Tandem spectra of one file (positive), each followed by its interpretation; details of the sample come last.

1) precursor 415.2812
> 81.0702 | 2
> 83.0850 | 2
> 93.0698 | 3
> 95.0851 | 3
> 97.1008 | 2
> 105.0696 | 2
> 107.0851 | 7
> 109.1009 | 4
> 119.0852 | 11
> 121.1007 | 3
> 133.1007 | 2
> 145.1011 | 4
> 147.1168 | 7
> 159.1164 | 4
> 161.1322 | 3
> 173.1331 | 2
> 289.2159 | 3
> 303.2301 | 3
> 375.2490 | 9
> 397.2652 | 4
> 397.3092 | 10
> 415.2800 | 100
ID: Likely formula C24H40O4 ([M+Na]+, ion C24H40NaO4+). Estimated probability 0.93. RT = 318 s.
Assigned peaks: 415.2800 C24H40NaO4+ precursor; 375.2490 C21H36NaO4+; 303.2301 C18H32NaO2+; 289.2159 C19H29O2+; 173.1331 C13H17+; 161.1322 C12H17+; 159.1164 C12H15+; 147.1168 C11H15+; 145.1011 C11H13+; 133.1007 C10H13+; 121.1007 C9H13+; 119.0852 C9H11+; 109.1009 C8H13+; 107.0851 C8H11+; 105.0696 C8H9+; 97.1008 C7H13+; 95.0851 C7H11+; 93.0698 C7H9+; 83.0850 C6H11+; 81.0702 C6H9+
Chance of each structure for C24H40O4 [M+Na]+: 3-keto Petromyzonol, CC(CCCO)C1CCC2C3C(O)CC4CC(=O)CCC4(C)C3CC(O)C12C 0.06; Deoxycholic acid, CC(CCC(=O)O)C1CCC2C3CCC4CC(O)CCC4(C)C3CC(O)C12C 0.05; CC(CCC(=O)O)C1CCC2C3CCC4CC(O)CCC4(C)C3C(O)CC12C 0.03; none of these 0.86

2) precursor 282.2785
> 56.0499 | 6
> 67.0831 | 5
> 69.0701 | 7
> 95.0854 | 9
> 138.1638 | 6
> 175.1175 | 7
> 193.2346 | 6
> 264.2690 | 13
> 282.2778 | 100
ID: Ion formula C18H36NO+; adduct and structure open. Estimated probability 0.97. RT = 360 s.
Assigned peaks: 282.2778 C18H36NO+ precursor; 264.2690 C18H34N+; 95.0854 C7H11+; 69.0701 C5H9+; 56.0499 C3H6N+
Chance of each structure: CC1CCC(CCCCCCCCCO)N2CCCC12 as [M+H]+ 0.09; 3-dehydro-sphinganine, CCCCCCCCCCCCCCCC(=O)C(N)CO as [M+H-H2O]+ 0.04; none of these 0.87

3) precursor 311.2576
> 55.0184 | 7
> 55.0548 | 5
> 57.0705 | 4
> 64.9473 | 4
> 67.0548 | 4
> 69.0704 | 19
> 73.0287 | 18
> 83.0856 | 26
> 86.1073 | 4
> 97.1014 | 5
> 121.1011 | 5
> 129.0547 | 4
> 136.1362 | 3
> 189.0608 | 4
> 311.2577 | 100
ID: Ion formula C19H35O3+; adduct and structure open. Estimated probability 0.99. RT = 376 s.
Assigned peaks: 311.2577 C19H35O3+ precursor; 129.0547 C6H9O3+; 121.1011 C9H13+; 97.1014 C7H13+; 83.0856 C6H11+; 73.0287 C3H5O2+; 69.0704 C5H9+; 67.0548 C5H7+; 57.0705 C4H9+; 55.0548 C4H7+; 55.0184 C3H3O+

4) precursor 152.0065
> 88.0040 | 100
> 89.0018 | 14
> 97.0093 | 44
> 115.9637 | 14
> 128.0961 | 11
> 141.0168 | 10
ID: Not annotated. RT = 694 s

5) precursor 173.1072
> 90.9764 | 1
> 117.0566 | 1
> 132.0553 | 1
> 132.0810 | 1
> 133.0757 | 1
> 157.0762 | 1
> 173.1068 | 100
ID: Ion formula C11H13N2+; adduct and structure open. Estimated probability 1.00. RT = 708 s.
Assigned peaks: 173.1068 C11H13N2+ precursor; 157.0762 C10H9N2+; 133.0757 C8H9N2+; 132.0810 C9H10N+; 117.0566 C8H7N+•

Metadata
Sample origin: Rattus
Mass spectrometer: Q Exactive
Preparation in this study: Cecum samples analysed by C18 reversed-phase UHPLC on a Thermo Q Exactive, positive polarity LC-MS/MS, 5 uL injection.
Material: cecum
Method: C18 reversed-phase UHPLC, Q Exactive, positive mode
Data set: SEED - Rat Cecum
Keywords: SEED, CMI, rat, cecum
